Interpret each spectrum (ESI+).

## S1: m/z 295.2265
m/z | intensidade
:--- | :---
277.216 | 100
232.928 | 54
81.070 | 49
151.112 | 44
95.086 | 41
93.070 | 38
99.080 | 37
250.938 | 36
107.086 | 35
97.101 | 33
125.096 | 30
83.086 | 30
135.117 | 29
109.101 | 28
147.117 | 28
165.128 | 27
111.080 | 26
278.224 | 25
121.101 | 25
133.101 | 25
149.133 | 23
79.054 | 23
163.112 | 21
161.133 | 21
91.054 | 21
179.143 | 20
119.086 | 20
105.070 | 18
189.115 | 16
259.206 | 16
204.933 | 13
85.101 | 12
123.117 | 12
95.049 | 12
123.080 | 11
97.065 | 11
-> The ion is C18H31O3+. Elutes at 224 s.
Fragment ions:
  79.054: C6H7+
  81.070: C6H9+
  83.086: C6H11+
  85.101: C6H13+
  91.054: C7H7+
  93.070: C7H9+
  95.049: C6H7O+
  95.086: C7H11+
  97.065: C6H9O+
  97.101: C7H13+
  99.080: C6H11O+
  105.070: C8H9+
  107.086: C8H11+
  109.101: C8H13+
  111.080: C7H11O+
  119.086: C9H11+
  121.101: C9H13+
  123.080: C8H11O+
  123.117: C9H15+
  125.096: C8H13O+
  133.101: C10H13+
  135.117: C10H15+
  147.117: C11H15+
  149.133: C11H17+
  151.112: C10H15O+
  161.133: C12H17+
  163.112: C11H15O+
  165.128: C11H17O+
  179.143: C12H19O+
  259.206: C18H27O+ (loss of 2 H2O)
  277.216: C18H29O2+ (loss of H2O)
  278.224: C18H30O2+•

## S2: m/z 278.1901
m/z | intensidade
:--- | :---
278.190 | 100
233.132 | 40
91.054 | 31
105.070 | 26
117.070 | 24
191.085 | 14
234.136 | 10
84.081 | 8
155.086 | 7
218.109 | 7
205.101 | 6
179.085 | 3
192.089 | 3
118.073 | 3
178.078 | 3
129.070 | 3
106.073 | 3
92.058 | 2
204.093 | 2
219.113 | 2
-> The ion is C20H24N+. Elutes at 228 s.
Fragment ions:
  84.081: C5H10N+
  91.054: C7H7+
  105.070: C8H9+
  117.070: C9H9+
  129.070: C10H9+
  155.086: C12H11+
  179.085: C14H11+ (loss of C6H13N)
  191.085: C15H11+ (loss of C5H13N)
  205.101: C16H13+ (loss of C4H11N)
  218.109: C17H14+•
  233.132: C18H17+ (loss of C2H7N)
  278.190: precursor

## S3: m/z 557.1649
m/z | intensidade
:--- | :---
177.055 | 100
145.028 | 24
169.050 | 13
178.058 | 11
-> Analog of 4,5-Diferuloylquinic acid (COc1cc(C=CC(=O)OC2CC(O)(C(=O)O)CC(O)C2OC(=O)C=Cc2ccc(O)c(OC)c2)ccc1O); mass difference +12.0000, +C. Ion C28H29O12+, neutral C28H28O12. Treat the relationship as a lead only. Elutes at 231 s.
Fragment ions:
  145.028: C9H5O2+
  177.055: C10H9O3+

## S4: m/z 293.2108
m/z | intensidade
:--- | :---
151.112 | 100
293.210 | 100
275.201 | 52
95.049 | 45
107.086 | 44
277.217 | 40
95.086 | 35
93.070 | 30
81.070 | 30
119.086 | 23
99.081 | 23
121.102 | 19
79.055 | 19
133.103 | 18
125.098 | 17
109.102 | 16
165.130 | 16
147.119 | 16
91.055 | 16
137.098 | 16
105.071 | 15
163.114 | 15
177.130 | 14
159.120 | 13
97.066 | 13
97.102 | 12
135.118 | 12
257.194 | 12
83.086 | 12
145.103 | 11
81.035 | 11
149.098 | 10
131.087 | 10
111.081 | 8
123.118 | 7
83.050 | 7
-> The ion is C18H29O3+. Elutes at 242 s.
Fragment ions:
  79.055: C6H7+
  81.070: C6H9+
  83.050: C5H7O+
  83.086: C6H11+
  91.055: C7H7+
  93.070: C7H9+
  95.049: C6H7O+
  95.086: C7H11+
  97.066: C6H9O+
  97.102: C7H13+
  99.081: C6H11O+
  107.086: C8H11+
  111.081: C7H11O+
  119.086: C9H11+
  151.112: C10H15O+
  275.201: C18H27O2+ (loss of H2O)
  293.210: precursor

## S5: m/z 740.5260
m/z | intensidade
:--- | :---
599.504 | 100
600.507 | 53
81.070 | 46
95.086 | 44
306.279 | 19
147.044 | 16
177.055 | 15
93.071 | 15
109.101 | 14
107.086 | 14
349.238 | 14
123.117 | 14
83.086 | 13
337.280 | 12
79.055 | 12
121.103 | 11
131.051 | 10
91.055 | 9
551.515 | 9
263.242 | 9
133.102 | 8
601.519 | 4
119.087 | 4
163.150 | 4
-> Level 3: PE 36:4 | C41H74NO8P | [M+H]+. Sum composition; the individual chains are not resolved. Elutes at 242 s.
Fragment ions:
  79.055: C6H7+
  81.070: C6H9+
  83.086: C6H11+
  91.055: C7H7+
  93.071: C7H9+
  95.086: C7H11+
  107.086: C8H11+
  109.101: C8H13+
  119.087: C9H11+
  123.117: C9H15+
  147.044: C9H7O2+
  177.055: C10H9O3+
  306.279: C20H36NO+
  349.238: C21H33O4+
  599.504: C39H67O4+
  601.519: C39H69O4+

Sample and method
Sample origin: Zea mays
Acquired on: Q-Exactive
Preparation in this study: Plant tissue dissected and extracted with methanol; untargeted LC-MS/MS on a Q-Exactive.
Material: corn plant tissue
Treatment: untreated control
Extract: methanol
Dataset: Corn-Bacillus Interaction V
Keywords: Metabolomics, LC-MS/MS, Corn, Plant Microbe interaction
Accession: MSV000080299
